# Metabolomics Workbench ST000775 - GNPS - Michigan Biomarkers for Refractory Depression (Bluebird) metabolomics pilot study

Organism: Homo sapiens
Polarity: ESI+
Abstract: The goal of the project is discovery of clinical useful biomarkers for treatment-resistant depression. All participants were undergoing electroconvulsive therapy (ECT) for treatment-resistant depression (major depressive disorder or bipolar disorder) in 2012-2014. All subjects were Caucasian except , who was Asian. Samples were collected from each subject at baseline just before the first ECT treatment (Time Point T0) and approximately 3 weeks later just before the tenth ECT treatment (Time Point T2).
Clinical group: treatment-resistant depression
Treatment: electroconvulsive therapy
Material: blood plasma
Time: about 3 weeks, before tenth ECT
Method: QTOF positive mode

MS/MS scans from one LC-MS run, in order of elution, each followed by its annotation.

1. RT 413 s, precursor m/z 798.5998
184.0736 -> I=242 (C5H15NO4P+)
609.5698 -> I=21
786.5942 -> I=114
787.6052 -> I=46
788.6012 -> I=22
796.0324 -> I=8
798.5992 -> I=999 (precursor)
Annotation?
The ion is C45H85NO8P+. Class: Glycerophospholipids.

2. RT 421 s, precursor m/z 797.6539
184.0742 -> I=999 (C5H15NO4P+)
185.0771 -> I=73
625.5161 -> I=62
749.5046 -> I=88
786.5985 -> I=580
787.6008 -> I=62
795.0797 -> I=36
Which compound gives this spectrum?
The ion is C46H90N2O6P+. Class: Sphingolipids.

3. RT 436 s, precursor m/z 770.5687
184.0742 -> I=934 (C5H15NO4P+)
629.5480 -> I=999 (C41H73O4+)
762.5960 -> I=30
What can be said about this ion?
The ion is C43H81NO8P+. Class: Glycerophospholipids.

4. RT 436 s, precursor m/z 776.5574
184.0735 -> I=35 (C5H15NO4P+)
307.2989 -> I=18 (C21H39O+)
385.2722 -> I=342
392.2935 -> I=138
508.2825 -> I=22 (C27H43NO6P+)
635.5334 -> I=79
718.5625 -> I=17
776.5569 -> I=999 (precursor)
Identity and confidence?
The ion is C45H79NO7P+. Class: Glycerophospholipids.

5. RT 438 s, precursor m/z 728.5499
292.2978 -> I=17
294.3070 -> I=11
307.3041 -> I=10
337.2757 -> I=174 (C21H37O3+)
339.2901 -> I=314 (C21H39O3+)
365.3004 -> I=18
390.2764 -> I=158 (C20H41NO4P+)
392.2901 -> I=79
460.2707 -> I=10
462.2927 -> I=35
565.5076 -> I=16
569.5317 -> I=18 (C39H69O2+)
587.5347 -> I=118
710.5397 -> I=14
728.5569 -> I=999 (precursor)
Best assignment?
Likely formula C41H78NO7P ([M+H]+, ion C41H79NO7P+). Class: Glycerophospholipids.

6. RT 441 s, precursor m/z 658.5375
203.1813 -> I=36 (C15H23+)
267.2115 -> I=34 (C20H27+)
269.2232 -> I=64
285.2222 -> I=70 (C20H29O+)
287.2379 -> I=125 (C20H31O+)
337.2736 -> I=780 (C21H37O3+)
339.2899 -> I=478 (C21H39O3+)
359.2571 -> I=62 (C23H35O3+)
361.2727 -> I=118 (C23H37O3+)
623.5027 -> I=463 (C41H67O4+ loss of H2O + NH3)
641.5103 -> I=598
641.6511 -> I=25
658.5354 -> I=999 (precursor)
What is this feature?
Lipid: DG 38:6 (C41H68O5, [M+NH4]+).

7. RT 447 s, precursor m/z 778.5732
184.0739 -> I=23 (C5H15NO4P+)
294.3226 -> I=6
307.3005 -> I=10 (C21H39O+)
361.2727 -> I=81 (C23H37O3+)
387.2882 -> I=200 (C25H39O3+)
389.3036 -> I=7
392.2906 -> I=76 (C24H40O4+•)
418.3062 -> I=62 (C26H42O4+•)
484.2790 -> I=8
510.3002 -> I=16 (C27H45NO6P+)
579.5311 -> I=13
637.5532 -> I=108
720.5820 -> I=44
760.5471 -> I=13
778.5759 -> I=999 (precursor)
Annotation?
The ion is C45H81NO7P+. Class: Glycerophospholipids.

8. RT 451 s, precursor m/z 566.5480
236.2367 -> I=88 (C16H30N+)
252.2693 -> I=46 (C17H34N+)
264.2689 -> I=577 (C18H34N+)
282.2795 -> I=86 (C18H36NO+)
530.5287 -> I=92 (C36H68NO+ loss of 2 H2O)
548.5382 -> I=999 (C36H70NO2+ loss of H2O)
566.5487 -> I=209 (precursor)
Which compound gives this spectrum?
Lipid: Cer 18:1;O2/18:0 (C36H71NO3, [M+H]+). Double-bond positions are not determined.

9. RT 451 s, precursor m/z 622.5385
323.2552 -> I=34
325.2746 -> I=454 (C20H37O3+)
337.2733 -> I=422 (C21H37O3+)
339.2929 -> I=49
587.5042 -> I=999 (C38H67O4+ loss of H2O + NH3)
605.5125 -> I=196 (C38H69O5+ loss of NH3)
622.5397 -> I=539 (precursor)
Best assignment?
DG 17:1_18:2, C38H68O5, [M+NH4]+; diacylglycerol by its class-specific fragments.

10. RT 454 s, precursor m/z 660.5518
131.0814 -> I=22
191.1831 -> I=25
205.1937 -> I=31
261.2242 -> I=32
263.2370 -> I=26
271.2379 -> I=31
287.2341 -> I=27
289.2482 -> I=67
311.2596 -> I=101 (C19H35O3+)
337.2739 -> I=445 (C21H37O3+)
339.2898 -> I=163 (C21H39O3+)
361.2777 -> I=88 (C26H35N+•)
363.2871 -> I=289
365.3032 -> I=33
389.2954 -> I=30
389.3215 -> I=25
625.5186 -> I=549 (C41H69O4+ loss of H2O + NH3)
642.5950 -> I=30
643.5237 -> I=689
660.5537 -> I=999 (precursor)
Best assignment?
Level 3: DG 38:5 | C41H70O5 | [M+NH4]+. Only the total of carbons and double bonds is known.

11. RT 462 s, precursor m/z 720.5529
184.0728 -> I=89 (C5H15NO4P+)
579.5306 -> I=999
720.5540 -> I=393 (precursor)
What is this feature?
The ion is C39H79NO8P+. Class: Glycerophospholipids.

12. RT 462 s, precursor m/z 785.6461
184.0742 -> I=302 (C5H15NO4P+)
185.0784 -> I=9
726.5108 -> I=11
783.0836 -> I=12
785.6483 -> I=999 (precursor)
What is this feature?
SM 40:2;O2, C45H89N2O6P, [M+H]+; sphingomyelin by its class-specific fragments.

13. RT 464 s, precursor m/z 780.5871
294.3152 -> I=14
307.3011 -> I=17 (C21H39O+)
389.3058 -> I=432 (C25H41O3+)
392.2903 -> I=169
512.3090 -> I=25
597.4824 -> I=13
639.5696 -> I=122 (C43H75O3+)
721.4823 -> I=15
778.0688 -> I=13
780.5847 -> I=999 (precursor)
Identity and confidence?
C45H82NO7P, seen as [M+H]+: PE O-40:5. Compound class: ether phosphatidylethanolamine.

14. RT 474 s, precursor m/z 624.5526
325.2731 -> I=285 (C20H37O3+)
327.2893 -> I=161 (C20H39O3+)
337.2742 -> I=154 (C21H37O3+)
339.2895 -> I=287 (C21H39O3+)
589.5157 -> I=999
607.5317 -> I=63 (C38H71O5+ loss of NH3)
624.5522 -> I=376 (precursor)
Best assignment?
Fragments are those of a diacylglycerol. Mass fits DG 35:2, C38H70O5, as [M+NH4]+.

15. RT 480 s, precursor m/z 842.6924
184.0738 -> I=999 (C5H15NO4P+)
766.6456 -> I=43 (C46H89NO5P+ loss of C3H8O2)
776.5821 -> I=54
783.5781 -> I=40
784.5778 -> I=747
784.6635 -> I=47 (C46H91NO6P+ loss of C3H6O)
824.6982 -> I=134
832.6644 -> I=134
832.7168 -> I=37
Best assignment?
Level 4: C49H97NO7P+.

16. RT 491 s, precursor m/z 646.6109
262.2531 -> I=254 (C18H32N+)
264.2692 -> I=246 (C18H34N+)
280.2641 -> I=36
282.2819 -> I=37
598.5952 -> I=32
610.5867 -> I=141
628.6008 -> I=999 (C42H78NO2+ loss of H2O)
646.6140 -> I=232 (precursor)
What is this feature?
Likely formula C42H79NO3 ([M+H]+, ion C42H80NO3+). Class: Sphingolipids.

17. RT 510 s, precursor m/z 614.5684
313.2711 -> I=124
341.3053 -> I=139 (C21H41O3+)
579.5331 -> I=999 (C37H71O4+ loss of H2O + NH3)
614.5748 -> I=110 (precursor)
Best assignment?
Ion formula probably C37H76NO5+.

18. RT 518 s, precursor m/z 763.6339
59.0640 -> I=292
100.1135 -> I=82
184.0743 -> I=999 (C5H15NO4P+)
185.0742 -> I=51
223.0912 -> I=59
278.2836 -> I=78 (C19H36N+)
281.0540 -> I=65
282.0551 -> I=89
284.0511 -> I=81
508.1164 -> I=63
630.5950 -> I=120 (C38H81NO3P+)
646.6412 -> I=324
664.4796 -> I=51
710.5483 -> I=74
727.4812 -> I=54
What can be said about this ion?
The ion is C42H88N2O7P+.

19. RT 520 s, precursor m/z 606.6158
217.0217 -> I=13
266.2849 -> I=203 (C18H36N+)
284.2915 -> I=53
340.3603 -> I=85 (C22H46NO+)
588.6071 -> I=239 (C40H78NO+ loss of H2O)
589.5616 -> I=15
606.6160 -> I=999 (precursor)
What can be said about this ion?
The ion is C40H80NO2+. Class: Sphingolipids.

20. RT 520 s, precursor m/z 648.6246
250.2531 -> I=35
262.2536 -> I=408 (C18H32N+)
264.2691 -> I=49 (C18H34N+)
280.2631 -> I=57 (C18H34NO+)
612.6071 -> I=96 (C42H78NO+ loss of 2 H2O)
630.6163 -> I=999 (C42H80NO2+ loss of H2O)
648.6216 -> I=374
What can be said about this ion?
The ion is C42H82NO3+. Class: Sphingolipids.

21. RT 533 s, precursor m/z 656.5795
355.2834 -> I=110 (C21H39O4+)
383.3148 -> I=747 (C23H43O4+)
411.3469 -> I=117 (C25H47O4+)
439.3789 -> I=108 (C27H51O4+)
467.4058 -> I=23
523.4752 -> I=46
551.5054 -> I=361
579.5219 -> I=23
591.3843 -> I=26
656.5767 -> I=999 (precursor)
Identity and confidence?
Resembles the [M+NH4]+ spectrum of TG 39:0 (m/z 698.6293); the precursor differs by -C3H6. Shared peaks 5, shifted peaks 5. Ion C39H78NO6+, neutral C39H74O6. Probably C3H6 fewer (shorter chain); the site is not known. The link is tentative.

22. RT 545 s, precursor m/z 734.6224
59.0629 -> I=23
184.0737 -> I=41 (C9H12O4+•)
263.2364 -> I=20 (C18H31O+)
266.2851 -> I=20 (C18H36N+)
339.2872 -> I=33
361.3118 -> I=43 (C24H41O2+)
435.3464 -> I=168 (C27H47O4+)
437.3570 -> I=169
439.3762 -> I=55
461.3553 -> I=58
463.3855 -> I=38
489.3785 -> I=18
489.4127 -> I=45
493.4164 -> I=20 (C30H55NO4+•)
517.4219 -> I=24
519.4232 -> I=31
573.4711 -> I=17
573.4965 -> I=27
575.4958 -> I=92 (C36H65NO4+•)
601.5171 -> I=114 (C39H69O4+)
617.6572 -> I=18
635.6332 -> I=21 (C42H83O3+ loss of C3HNO3)
635.6637 -> I=127
647.4426 -> I=32
674.6367 -> I=25
717.5565 -> I=19
717.5870 -> I=56
734.6202 -> I=999
Annotation?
Level 4: C45H84NO6+.
